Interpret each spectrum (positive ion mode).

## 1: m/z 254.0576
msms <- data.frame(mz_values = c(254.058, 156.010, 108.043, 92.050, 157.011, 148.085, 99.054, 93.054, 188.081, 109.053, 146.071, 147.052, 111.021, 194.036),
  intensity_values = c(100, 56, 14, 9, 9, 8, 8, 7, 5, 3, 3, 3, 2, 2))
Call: Ion C10H12N3O3S+, likely [M+H]+ of C10H11N3O3S; structure open. Estimated probability 0.95. tR 3.1 min.
Fragment ions: m/z 254.058 C10H12N3O3S+ (precursor); m/z 194.036 C8H8N3OS+ (C2H4O2 lost); m/z 188.081 C10H10N3O+ (H2O2S lost); m/z 156.010 C6H6NO2S+ (C4H6N2O lost); m/z 148.085 C8H10N3+ (C2H2O3S lost); m/z 146.071 C8H8N3+ (C2H4O3S lost); m/z 108.043 C6H6NO+ (C4H6N2O2S lost); m/z 99.054 C4H7N2O+ (C6H5NO2S lost)

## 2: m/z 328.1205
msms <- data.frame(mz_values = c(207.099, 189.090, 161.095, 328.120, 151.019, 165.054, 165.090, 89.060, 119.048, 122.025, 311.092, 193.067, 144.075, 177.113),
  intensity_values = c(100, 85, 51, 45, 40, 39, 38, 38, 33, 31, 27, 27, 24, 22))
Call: Ion C15H22NO5S+, likely [M+H]+ of C15H21NO5S; structure open. Estimated probability 0.97. tR 3.2 min.
Fragment ions: m/z 328.120 C15H22NO5S+ (precursor); m/z 311.092 C15H19O5S+ (NH3 lost); m/z 207.099 C12H15O3+ (C3H7NO2S lost); m/z 193.067 C11H13OS+ (C4H9NO4 lost); m/z 189.090 C12H13O2+ (C3H9NO3S lost); m/z 165.090 C10H13O2+ (C5H9NO3S lost); m/z 165.054 C9H9O3+ (C6H13NO2S lost); m/z 161.095 C11H13O+ (C4H9NO4S lost); m/z 151.019 C8H7OS+ (C7H15NO4 lost); m/z 122.025 C3H8NO2S+; m/z 119.048 C8H7O+; m/z 89.060 C4H9O2+

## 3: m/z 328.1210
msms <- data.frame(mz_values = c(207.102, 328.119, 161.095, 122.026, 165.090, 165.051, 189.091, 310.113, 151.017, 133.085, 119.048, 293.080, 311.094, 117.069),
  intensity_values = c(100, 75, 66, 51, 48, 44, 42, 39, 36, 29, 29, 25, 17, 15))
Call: Ion C15H22NO5S+, likely [M+H]+ of C15H21NO5S; structure open. Estimated probability 0.97. tR 3.2 min.
Fragment ions: m/z 328.119 C15H22NO5S+ (precursor); m/z 311.094 C15H19O5S+ (NH3 lost); m/z 293.080 C15H17O4S+ (H2O + NH3 lost); m/z 207.102 C9H19O3S+ (C6H3NO2 lost); m/z 189.091 C12H13O2+ (C3H9NO3S lost); m/z 165.090 C10H13O2+ (C5H9NO3S lost); m/z 161.095 C11H13O+ (C4H9NO4S lost); m/z 133.085 C6H13O3+ (C9H9NO2S lost); m/z 122.026 C3H8NO2S+; m/z 119.048 C8H7O+; m/z 117.069 C9H9+

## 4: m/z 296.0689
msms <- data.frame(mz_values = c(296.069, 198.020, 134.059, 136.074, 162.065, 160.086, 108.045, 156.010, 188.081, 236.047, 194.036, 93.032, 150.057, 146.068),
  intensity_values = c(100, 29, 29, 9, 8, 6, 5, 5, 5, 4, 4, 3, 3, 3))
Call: C12H13N3O4S, seen as [M+H]+. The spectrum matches Acetyl-sulfamethoxazole, CC(=O)Nc1ccc(S(=O)(=O)Nc2cc(C)on2)cc1 (MSI level 2). tR 3.3 min.
Fragment ions: m/z 296.069 C12H14N3O4S+ (precursor); m/z 236.047 C10H10N3O2S+ (C2H4O2 lost); m/z 198.020 C8H8NO3S+ (C4H6N2O lost); m/z 194.036 C8H8N3OS+ (C4H6O3 lost); m/z 188.081 C10H10N3O+ (C2H4O3S lost); m/z 162.065 C8H8N3O+ (C4H6O3S lost); m/z 160.086 C9H10N3+ (C3H4O4S lost); m/z 156.010 C6H6NO2S+ (C6H8N2O2 lost); m/z 146.068 C8H8N3+ (C4H6O4S lost); m/z 136.074 C8H10NO+ (C4H4N2O3S lost); m/z 134.059 C8H8NO+ (C4H6N2O3S lost); m/z 108.045 C6H6NO+ (C6H8N2O3S lost); m/z 93.032 C6H5O+

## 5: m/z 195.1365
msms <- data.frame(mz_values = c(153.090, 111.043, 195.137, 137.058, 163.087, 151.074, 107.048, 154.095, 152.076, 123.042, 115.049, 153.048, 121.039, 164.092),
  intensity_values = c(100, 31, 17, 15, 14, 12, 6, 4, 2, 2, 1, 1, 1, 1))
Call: Ion C12H19O2+, likely [M+H]+ of C12H18O2; structure open. Estimated probability 0.98. tR 3.3 min.
Fragment ions: m/z 195.137 C12H19O2+ (precursor); m/z 153.090 C9H13O2+ (C3H6 lost); m/z 151.074 C9H11O2+ (C3H8 lost); m/z 137.058 C8H9O2+ (C4H10 lost); m/z 111.043 C6H7O2+ (C6H12 lost); m/z 107.048 C7H7O+ (C5H12O lost)

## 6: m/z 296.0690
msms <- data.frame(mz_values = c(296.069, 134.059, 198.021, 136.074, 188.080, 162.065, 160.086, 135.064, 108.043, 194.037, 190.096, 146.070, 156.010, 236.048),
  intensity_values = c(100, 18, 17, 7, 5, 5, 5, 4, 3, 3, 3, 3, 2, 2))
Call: [M+H]+ of Acetyl-sulfamethoxazole (C12H13N3O4S); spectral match. CC(=O)Nc1ccc(S(=O)(=O)Nc2cc(C)on2)cc1. tR 3.3 min.
Fragment ions: m/z 296.069 C12H14N3O4S+ (precursor); m/z 198.021 C8H8NO3S+ (C4H6N2O lost); m/z 194.037 C8H8N3OS+ (C4H6O3 lost); m/z 190.096 C10H12N3O+ (C2H2O3S lost); m/z 188.080 C10H10N3O+ (C2H4O3S lost); m/z 162.065 C8H8N3O+ (C4H6O3S lost); m/z 160.086 C9H10N3+ (C3H4O4S lost); m/z 156.010 C6H6NO2S+ (C6H8N2O2 lost); m/z 146.070 C8H8N3+ (C4H6O4S lost); m/z 136.074 C8H10NO+ (C4H4N2O3S lost); m/z 134.059 C8H8NO+ (C4H6N2O3S lost); m/z 108.043 C6H6NO+ (C6H8N2O3S lost)

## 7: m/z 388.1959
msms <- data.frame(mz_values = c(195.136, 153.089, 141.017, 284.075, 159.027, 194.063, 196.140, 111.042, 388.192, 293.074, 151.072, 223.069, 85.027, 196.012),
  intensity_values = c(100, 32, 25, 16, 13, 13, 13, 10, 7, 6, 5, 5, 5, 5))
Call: Ion C18H30NO8+, likely [M+NH4]+ of C18H26O8; structure open. Estimated probability 0.94. tR 3.3 min.
Fragment ions: m/z 388.192 C18H30NO8+ (precursor); m/z 195.136 C12H19O2+ (C6H11NO6 lost); m/z 194.063 C6H12NO6+ (C12H18O2 lost); m/z 159.027 C6H7O5+; m/z 153.089 C9H13O2+; m/z 141.017 C6H5O4+; m/z 111.042 C6H7O2+; m/z 85.027 C4H5O2+
Structure candidates for C18H26O8 [M+NH4]+, most likely first: 0.09 CC(C)c1cc(O)cc(C(C)C)c1OC1OC(C(=O)O)C(O)C(O)C1O (in silico); 0.08 CC(C)c1cc(OC2OC(C(=O)O)C(O)C(O)C2O)cc(C(C)C)c1O; 0.83 something else

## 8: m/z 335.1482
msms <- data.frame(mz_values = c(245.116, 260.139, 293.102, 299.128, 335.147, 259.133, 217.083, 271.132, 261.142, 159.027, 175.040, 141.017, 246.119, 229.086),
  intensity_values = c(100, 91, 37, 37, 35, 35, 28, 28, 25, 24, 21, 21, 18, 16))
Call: Ion formula probably C18H23O6+. Estimated probability 0.59. tR 3.3 min.
Fragment ions: m/z 335.147 C18H23O6+ (precursor); m/z 299.128 C18H19O4+ (2 H2O lost); m/z 293.102 C15H17O6+ (C3H6 lost); m/z 271.132 C17H19O3+ (CH2O2 + H2O lost); m/z 259.133 C16H19O3+ (C2H4O3 lost); m/z 245.116 C15H17O3+ (C3H6O3 lost); m/z 229.086 C14H13O3+ (C4H10O3 lost); m/z 217.083 C13H13O3+ (C5H10O3 lost); m/z 159.027 C6H7O5+ (C12H16O lost); m/z 141.017 C6H5O4+ (C12H18O2 lost)

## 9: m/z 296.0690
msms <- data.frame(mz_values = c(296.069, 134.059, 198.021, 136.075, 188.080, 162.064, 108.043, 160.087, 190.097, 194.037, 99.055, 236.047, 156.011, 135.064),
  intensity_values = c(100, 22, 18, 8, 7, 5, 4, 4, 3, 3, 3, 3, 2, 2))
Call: C12H13N3O4S, seen as [M+H]+. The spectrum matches Acetyl-sulfamethoxazole, CC(=O)Nc1ccc(S(=O)(=O)Nc2cc(C)on2)cc1 (MSI level 2). tR 3.4 min.
Fragment ions: m/z 296.069 C12H14N3O4S+ (precursor); m/z 236.047 C10H10N3O2S+ (C2H4O2 lost); m/z 198.021 C8H8NO3S+ (C4H6N2O lost); m/z 194.037 C8H8N3OS+ (C4H6O3 lost); m/z 190.097 C10H12N3O+ (C2H2O3S lost); m/z 188.080 C10H10N3O+ (C2H4O3S lost); m/z 162.064 C8H8N3O+ (C4H6O3S lost); m/z 160.087 C9H10N3+ (C3H4O4S lost); m/z 156.011 C6H6NO2S+ (C6H8N2O2 lost); m/z 136.075 C8H10NO+ (C4H4N2O3S lost); m/z 134.059 C8H8NO+ (C4H6N2O3S lost); m/z 108.043 C6H6NO+ (C6H8N2O3S lost); m/z 99.055 C4H7N2O+ (C8H7NO3S lost)

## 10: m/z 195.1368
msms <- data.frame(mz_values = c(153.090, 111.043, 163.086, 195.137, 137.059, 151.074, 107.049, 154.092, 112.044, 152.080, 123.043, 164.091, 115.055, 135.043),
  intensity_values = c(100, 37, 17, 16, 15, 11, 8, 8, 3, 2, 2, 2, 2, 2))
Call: Ion C12H19O2+, likely [M+H]+ of C12H18O2; structure open. Estimated probability 0.98. tR 3.4 min.
Fragment ions: m/z 195.137 C12H19O2+ (precursor); m/z 153.090 C9H13O2+ (C3H6 lost); m/z 151.074 C9H11O2+ (C3H8 lost); m/z 137.059 C8H9O2+ (C4H10 lost); m/z 111.043 C6H7O2+ (C6H12 lost); m/z 107.049 C7H7O+ (C5H12O lost)

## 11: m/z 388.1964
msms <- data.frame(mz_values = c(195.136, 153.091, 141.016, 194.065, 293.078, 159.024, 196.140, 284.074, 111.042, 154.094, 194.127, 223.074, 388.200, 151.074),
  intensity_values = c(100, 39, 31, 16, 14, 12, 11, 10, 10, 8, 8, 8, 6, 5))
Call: Ion C18H30NO8+, likely [M+NH4]+ of C18H26O8; structure open. Estimated probability 0.94. tR 3.4 min.
Fragment ions: m/z 195.136 C12H19O2+ (C6H11NO6 lost); m/z 194.065 C6H12NO6+ (C12H18O2 lost); m/z 153.091 C9H13O2+; m/z 151.074 C9H11O2+; m/z 141.016 C6H5O4+; m/z 111.042 C6H7O2+
Structure candidates for C18H26O8 [M+NH4]+, most likely first: 0.09 CC(C)c1cc(O)cc(C(C)C)c1OC1OC(C(=O)O)C(O)C(O)C1O (in silico); 0.08 CC(C)c1cc(OC2OC(C(=O)O)C(O)C(O)C2O)cc(C(C)C)c1O; 0.83 something else

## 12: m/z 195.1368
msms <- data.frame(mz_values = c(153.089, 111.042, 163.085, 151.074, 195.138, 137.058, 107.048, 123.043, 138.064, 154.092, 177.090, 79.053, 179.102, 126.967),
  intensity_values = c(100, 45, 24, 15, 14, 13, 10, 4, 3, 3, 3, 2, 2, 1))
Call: Ion C12H19O2+, likely [M+H]+ of C12H18O2; structure open. Estimated probability 0.98. tR 3.4 min.
Fragment ions: m/z 195.138 C12H19O2+ (precursor); m/z 153.089 C9H13O2+ (C3H6 lost); m/z 151.074 C9H11O2+ (C3H8 lost); m/z 137.058 C8H9O2+ (C4H10 lost); m/z 111.042 C6H7O2+ (C6H12 lost); m/z 107.048 C7H7O+ (C5H12O lost)

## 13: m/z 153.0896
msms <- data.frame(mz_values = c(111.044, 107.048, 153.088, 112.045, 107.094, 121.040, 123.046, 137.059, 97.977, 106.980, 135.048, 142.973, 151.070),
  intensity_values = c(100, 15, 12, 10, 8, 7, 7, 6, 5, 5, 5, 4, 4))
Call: Ion formula C9H13O2+; adduct and structure open. Possibly formed in the source. Estimated probability 0.94. tR 3.4 min.
Fragment ions: m/z 153.088 C9H13O2+ (precursor); m/z 137.059 C8H9O2+ (CH4 lost); m/z 111.044 C6H7O2+ (C3H6 lost); m/z 107.048 C7H7O+ (C2H6O lost)

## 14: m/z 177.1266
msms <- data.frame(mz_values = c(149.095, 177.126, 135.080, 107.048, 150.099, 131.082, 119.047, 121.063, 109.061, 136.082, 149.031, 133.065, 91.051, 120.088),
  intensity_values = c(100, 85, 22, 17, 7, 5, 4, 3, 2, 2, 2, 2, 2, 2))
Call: Ion formula C12H17O+; adduct and structure open. Estimated probability 1.00. tR 3.4 min.
Fragment ions: m/z 177.126 C12H17O+ (precursor); m/z 149.095 C10H13O+ (C2H4 lost); m/z 135.080 C9H11O+ (C3H6 lost); m/z 119.047 C8H7O+ (C4H10 lost); m/z 107.048 C7H7O+ (C5H10 lost)

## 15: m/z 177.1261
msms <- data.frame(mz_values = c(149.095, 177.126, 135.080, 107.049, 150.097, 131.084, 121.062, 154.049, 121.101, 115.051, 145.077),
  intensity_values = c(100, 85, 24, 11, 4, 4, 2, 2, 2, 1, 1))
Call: Ion formula C12H17O+; adduct and structure open. Estimated probability 1.00. tR 3.5 min.
Fragment ions: m/z 177.126 C12H17O+ (precursor); m/z 149.095 C10H13O+ (C2H4 lost); m/z 135.080 C9H11O+ (C3H6 lost); m/z 107.049 C7H7O+ (C5H10 lost)

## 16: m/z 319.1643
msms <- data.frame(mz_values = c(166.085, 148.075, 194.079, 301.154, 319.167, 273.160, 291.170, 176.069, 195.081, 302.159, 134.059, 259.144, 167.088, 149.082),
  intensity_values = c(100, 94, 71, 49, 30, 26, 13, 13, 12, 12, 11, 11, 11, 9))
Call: Ion C17H23N2O4+, likely [M+H]+ of C17H22N2O4; structure open. Estimated probability 0.95. tR 3.5 min.
Fragment ions: m/z 301.154 C17H21N2O3+ (H2O lost); m/z 291.170 C16H23N2O3+ (CO lost); m/z 273.160 C16H21N2O2+ (CH2O2 lost); m/z 259.144 C15H19N2O2+ (C2H4O2 lost); m/z 194.079 C10H12NO3+ (C7H11NO lost); m/z 176.069 C10H10NO2+ (C7H13NO2 lost); m/z 166.085 C9H12NO2+ (C8H11NO2 lost); m/z 148.075 C9H10NO+ (C8H13NO3 lost); m/z 134.059 C8H8NO+ (C9H15NO3 lost)

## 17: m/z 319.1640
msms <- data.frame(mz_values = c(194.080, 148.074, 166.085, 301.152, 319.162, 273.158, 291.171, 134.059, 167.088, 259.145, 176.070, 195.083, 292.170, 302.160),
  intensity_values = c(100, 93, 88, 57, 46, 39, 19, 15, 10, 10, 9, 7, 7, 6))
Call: Ion C17H23N2O4+, likely [M+H]+ of C17H22N2O4; structure open. Estimated probability 0.95. tR 3.5 min.
Fragment ions: m/z 319.162 C17H23N2O4+ (precursor); m/z 301.152 C17H21N2O3+ (H2O lost); m/z 273.158 C16H21N2O2+ (CH2O2 lost); m/z 259.145 C15H19N2O2+ (C2H4O2 lost); m/z 194.080 C10H12NO3+ (C7H11NO lost); m/z 176.070 C10H10NO2+ (C7H13NO2 lost); m/z 166.085 C9H12NO2+ (C8H11NO2 lost); m/z 148.074 C9H10NO+ (C8H13NO3 lost); m/z 134.059 C8H8NO+ (C9H15NO3 lost)

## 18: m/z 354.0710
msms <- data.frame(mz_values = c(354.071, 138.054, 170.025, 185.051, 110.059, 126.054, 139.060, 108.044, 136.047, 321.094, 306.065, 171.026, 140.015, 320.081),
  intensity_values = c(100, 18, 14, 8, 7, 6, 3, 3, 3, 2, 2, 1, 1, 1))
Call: C15H13F2N3O3S, seen as [M+H]+. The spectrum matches 4'-O-Demethyl pantoprazole sulfide, c1cc2nc(SCc3[nH]ccc(=O)c3OC)[nH]c2cc1OC(F)F (MSI level 2). tR 3.6 min.
Fragment ions: m/z 354.071 C15H14F2N3O3S+ (precursor); m/z 320.081 C15H12F2N3O3+ (H2S lost); m/z 306.065 C14H10F2N3O3+ (CH4S lost)

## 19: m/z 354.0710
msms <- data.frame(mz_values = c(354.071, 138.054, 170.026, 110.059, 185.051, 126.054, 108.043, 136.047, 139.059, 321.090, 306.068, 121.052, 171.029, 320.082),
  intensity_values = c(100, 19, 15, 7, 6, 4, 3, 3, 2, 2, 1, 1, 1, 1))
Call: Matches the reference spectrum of 4'-O-Demethyl pantoprazole sulfide. Formula C15H13F2N3O3S, ion [M+H]+, structure COc1c(CSc2nc3ccc(OC(F)F)cc3[nH]2)[nH]ccc1=O. tR 3.6 min.
Fragment ions: m/z 354.071 C15H14F2N3O3S+ (precursor); m/z 320.082 C15H12F2N3O3+ (H2S lost); m/z 108.043 C6H6NO+

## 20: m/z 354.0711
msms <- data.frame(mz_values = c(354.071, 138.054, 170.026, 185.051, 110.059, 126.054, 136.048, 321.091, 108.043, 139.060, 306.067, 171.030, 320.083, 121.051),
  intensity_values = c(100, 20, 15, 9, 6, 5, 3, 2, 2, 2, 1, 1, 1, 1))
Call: [M+H]+, C15H13F2N3O3S, COc1c(CSc2nc3ccc(OC(F)F)cc3[nH]2)[nH]ccc1=O, 4'-O-Demethyl pantoprazole sulfide [level 2]. tR 3.6 min.
Fragment ions: m/z 354.071 C15H14F2N3O3S+ (precursor); m/z 320.083 C15H12F2N3O3+ (H2S lost); m/z 306.067 C14H10F2N3O3+ (CH4S lost)

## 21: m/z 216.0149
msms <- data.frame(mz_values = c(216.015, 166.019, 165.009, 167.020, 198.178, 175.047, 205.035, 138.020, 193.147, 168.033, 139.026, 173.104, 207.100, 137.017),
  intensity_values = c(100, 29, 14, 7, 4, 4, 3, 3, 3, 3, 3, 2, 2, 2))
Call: Unknown. tR 3.6 min.

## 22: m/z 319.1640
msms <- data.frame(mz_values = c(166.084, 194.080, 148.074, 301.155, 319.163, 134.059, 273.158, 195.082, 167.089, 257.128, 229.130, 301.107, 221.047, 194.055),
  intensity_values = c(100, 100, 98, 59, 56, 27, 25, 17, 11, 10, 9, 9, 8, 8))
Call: Ion C17H23N2O4+, likely [M+H]+ of C17H22N2O4; structure open. Estimated probability 0.90. tR 3.6 min.
Fragment ions: m/z 319.163 C17H23N2O4+ (precursor); m/z 301.155 C17H21N2O3+ (H2O lost); m/z 273.158 C16H21N2O2+ (CH2O2 lost); m/z 257.128 C15H17N2O2+ (C2H6O2 lost); m/z 194.080 C10H12NO3+ (C7H11NO lost); m/z 166.084 C9H12NO2+ (C8H11NO2 lost); m/z 148.074 C9H10NO+ (C8H13NO3 lost); m/z 134.059 C8H8NO+ (C9H15NO3 lost)

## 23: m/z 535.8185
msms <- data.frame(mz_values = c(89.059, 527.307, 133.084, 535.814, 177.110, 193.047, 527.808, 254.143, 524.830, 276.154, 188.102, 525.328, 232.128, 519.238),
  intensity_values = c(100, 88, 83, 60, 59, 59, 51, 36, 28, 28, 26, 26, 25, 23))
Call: Unassigned. tR 3.6 min.

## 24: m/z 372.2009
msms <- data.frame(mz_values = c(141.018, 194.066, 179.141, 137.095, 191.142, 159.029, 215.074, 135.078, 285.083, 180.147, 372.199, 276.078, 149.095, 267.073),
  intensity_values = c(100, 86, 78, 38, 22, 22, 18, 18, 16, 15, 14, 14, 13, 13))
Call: Ion formula C18H30NO7+; adduct and structure open. Estimated probability 0.98. tR 4.2 min.
Fragment ions: m/z 372.199 C18H30NO7+ (precursor); m/z 194.066 C6H12NO6+ (C12H18O lost); m/z 191.142 C13H19O+ (C5H11NO6 lost); m/z 179.141 C12H19O+ (C6H11NO6 lost); m/z 149.095 C10H13O+; m/z 141.018 C6H5O4+; m/z 137.095 C9H13O+; m/z 135.078 C9H11O+

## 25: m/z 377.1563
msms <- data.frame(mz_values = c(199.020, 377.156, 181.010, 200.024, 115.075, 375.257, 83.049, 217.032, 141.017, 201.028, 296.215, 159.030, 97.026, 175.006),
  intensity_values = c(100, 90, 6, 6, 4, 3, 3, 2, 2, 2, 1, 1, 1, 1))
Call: Ion C18H26NaO7+, likely [M+Na]+ of C18H26O7; structure open. Estimated probability 0.97. tR 4.2 min.
Fragment ions: m/z 377.156 C18H26NaO7+ (precursor); m/z 199.020 C6H8NaO6+ (C12H18O lost)
Structure candidates for C18H26O7 [M+Na]+, most likely first: 0.22 Propofol .beta.-Glucuronide, CC(C)c1cccc(C(C)C)c1OC1OC(C(=O)O)C(O)C(O)C1O; 0.78 something else

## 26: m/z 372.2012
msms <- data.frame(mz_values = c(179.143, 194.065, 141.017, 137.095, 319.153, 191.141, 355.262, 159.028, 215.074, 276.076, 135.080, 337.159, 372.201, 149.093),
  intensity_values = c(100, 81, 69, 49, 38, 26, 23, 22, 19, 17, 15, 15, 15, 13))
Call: Ion formula C18H30NO7+; adduct and structure open. Estimated probability 0.98. tR 4.2 min.
Fragment ions: m/z 372.201 C18H30NO7+ (precursor); m/z 337.159 C18H25O6+ (H2O + NH3 lost); m/z 319.153 C18H23O5+ (2 H2O + NH3 lost); m/z 194.065 C6H12NO6+ (C12H18O lost); m/z 191.141 C13H19O+ (C5H11NO6 lost); m/z 179.143 C12H19O+ (C6H11NO6 lost); m/z 159.028 C6H7O5+; m/z 141.017 C6H5O4+; m/z 137.095 C9H13O+; m/z 135.080 C9H11O+

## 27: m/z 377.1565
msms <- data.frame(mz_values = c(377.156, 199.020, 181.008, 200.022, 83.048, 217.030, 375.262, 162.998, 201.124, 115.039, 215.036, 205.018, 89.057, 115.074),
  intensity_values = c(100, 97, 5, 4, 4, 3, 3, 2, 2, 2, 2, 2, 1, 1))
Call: Ion C18H26NaO7+, likely [M+Na]+ of C18H26O7; structure open. Estimated probability 0.97. tR 4.2 min.
Fragment ions: m/z 377.156 C18H26NaO7+ (precursor); m/z 199.020 C6H8NaO6+ (C12H18O lost); m/z 181.008 C6H6NaO5+ (C12H20O2 lost); m/z 83.048 C5H7O+
Structure candidates for C18H26O7 [M+Na]+, most likely first: 0.22 Propofol .beta.-Glucuronide, CC(C)c1cccc(C(C)C)c1OC1OC(C(=O)O)C(O)C(O)C1O; 0.78 something else

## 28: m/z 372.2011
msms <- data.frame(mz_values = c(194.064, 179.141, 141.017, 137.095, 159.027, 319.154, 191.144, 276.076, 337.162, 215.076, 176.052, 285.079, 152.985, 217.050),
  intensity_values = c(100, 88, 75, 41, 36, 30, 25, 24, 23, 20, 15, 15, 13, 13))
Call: Ion formula C18H30NO7+; adduct and structure open. Estimated probability 0.98. tR 4.2 min.
Fragment ions: m/z 337.162 C18H25O6+ (H2O + NH3 lost); m/z 319.154 C18H23O5+ (2 H2O + NH3 lost); m/z 194.064 C6H12NO6+ (C12H18O lost); m/z 179.141 C12H19O+ (C6H11NO6 lost); m/z 159.027 C6H7O5+; m/z 141.017 C6H5O4+; m/z 137.095 C9H13O+

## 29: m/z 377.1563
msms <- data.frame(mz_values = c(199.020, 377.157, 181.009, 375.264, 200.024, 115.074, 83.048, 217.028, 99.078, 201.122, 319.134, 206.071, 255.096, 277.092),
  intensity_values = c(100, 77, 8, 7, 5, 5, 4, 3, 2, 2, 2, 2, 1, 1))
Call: Ion C18H26NaO7+, likely [M+Na]+ of C18H26O7; structure open. Estimated probability 0.95. tR 4.2 min.
Fragment ions: m/z 377.157 C18H26NaO7+ (precursor); m/z 199.020 C6H8NaO6+ (C12H18O lost); m/z 181.009 C6H6NaO5+ (C12H20O2 lost); m/z 115.074 C6H11O2+
Structure candidates for C18H26O7 [M+Na]+, most likely first: 0.21 Propofol .beta.-Glucuronide, CC(C)c1cccc(C(C)C)c1OC1OC(C(=O)O)C(O)C(O)C1O; 0.79 something else

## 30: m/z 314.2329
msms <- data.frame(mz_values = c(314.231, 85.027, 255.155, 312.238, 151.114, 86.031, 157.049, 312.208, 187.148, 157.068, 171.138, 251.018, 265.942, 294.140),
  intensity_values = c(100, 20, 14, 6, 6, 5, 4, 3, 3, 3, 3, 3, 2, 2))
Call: Lipid: CAR 10:1 (C17H31NO4, [M+H]+). tR 4.2 min.
Fragment ions: m/z 314.231 C17H32NO4+ (precursor); m/z 255.155 C14H23O4+ (C3H9N lost); m/z 187.148 C14H19+ (C3H13NO4 lost); m/z 171.138 C10H19O2+ (C7H13NO2 lost); m/z 157.049 C7H9O4+ (C10H23N lost); m/z 85.027 C4H5O2+

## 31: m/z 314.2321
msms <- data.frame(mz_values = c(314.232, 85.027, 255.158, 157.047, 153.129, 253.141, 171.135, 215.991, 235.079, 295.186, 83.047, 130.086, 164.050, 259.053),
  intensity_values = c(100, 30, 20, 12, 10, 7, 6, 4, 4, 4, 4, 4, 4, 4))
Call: [M+H]+ of CAR 10:1, C17H31NO4 (rule-based lipid annotation). tR 4.3 min.
Fragment ions: m/z 314.232 C17H32NO4+ (precursor); m/z 255.158 C14H23O4+ (C3H9N lost); m/z 171.135 C10H19O2+ (C7H13NO2 lost); m/z 157.047 C7H9O4+ (C10H23N lost); m/z 130.086 C6H12NO2+ (C11H20O2 lost); m/z 85.027 C4H5O2+; m/z 83.047 C5H7O+

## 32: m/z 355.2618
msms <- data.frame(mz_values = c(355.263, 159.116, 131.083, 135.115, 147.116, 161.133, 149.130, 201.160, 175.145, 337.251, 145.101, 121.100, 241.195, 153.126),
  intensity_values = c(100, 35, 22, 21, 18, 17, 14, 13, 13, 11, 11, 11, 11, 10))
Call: Formula only (level 4): ion C24H35O2+; adduct uncertain. tR 4.3 min.
Fragment ions: m/z 355.263 C24H35O2+ (precursor); m/z 337.251 C24H33O+ (H2O lost); m/z 241.195 C18H25+ (C6H10O2 lost); m/z 201.160 C15H21+ (C9H14O2 lost); m/z 175.145 C13H19+ (C11H16O2 lost); m/z 159.116 C12H15+ (C12H20O2 lost); m/z 153.126 C10H17O+; m/z 149.130 C11H17+; m/z 147.116 C11H15+; m/z 145.101 C11H13+; m/z 135.115 C10H15+; m/z 131.083 C10H11+; m/z 121.100 C9H13+

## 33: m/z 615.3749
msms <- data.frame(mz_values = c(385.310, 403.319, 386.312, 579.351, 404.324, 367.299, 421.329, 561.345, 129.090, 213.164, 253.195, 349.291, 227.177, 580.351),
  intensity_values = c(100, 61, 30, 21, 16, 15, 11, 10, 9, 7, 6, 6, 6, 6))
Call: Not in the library, but it fragments like Cholic acid glucuronide (CC(CCC(=O)O)C1CCC2C3C(O)CC4CC(OC5OC(C(=O)O)C(O)C(O)C5O)CCC4(C)C3CC(O)C12C) offset by +30.0470 = +C2H6. Ion C32H55O11+, neutral C32H54O11. The formula is firmer than the structure. tR 4.3 min.
Fragment ions: m/z 403.319 C26H43O3+; m/z 385.310 C26H41O2+; m/z 349.291 C19H41O5+; m/z 227.177 C17H23+

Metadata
Source: Homo sapiens
Mass spectrometer: maXis
Study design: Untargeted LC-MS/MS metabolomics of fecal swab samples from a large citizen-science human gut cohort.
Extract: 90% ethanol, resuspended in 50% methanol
Material: feces
Clinical group: unhealthy (not otherwise specified)
Project: AmericanGut3K dataset
Accession: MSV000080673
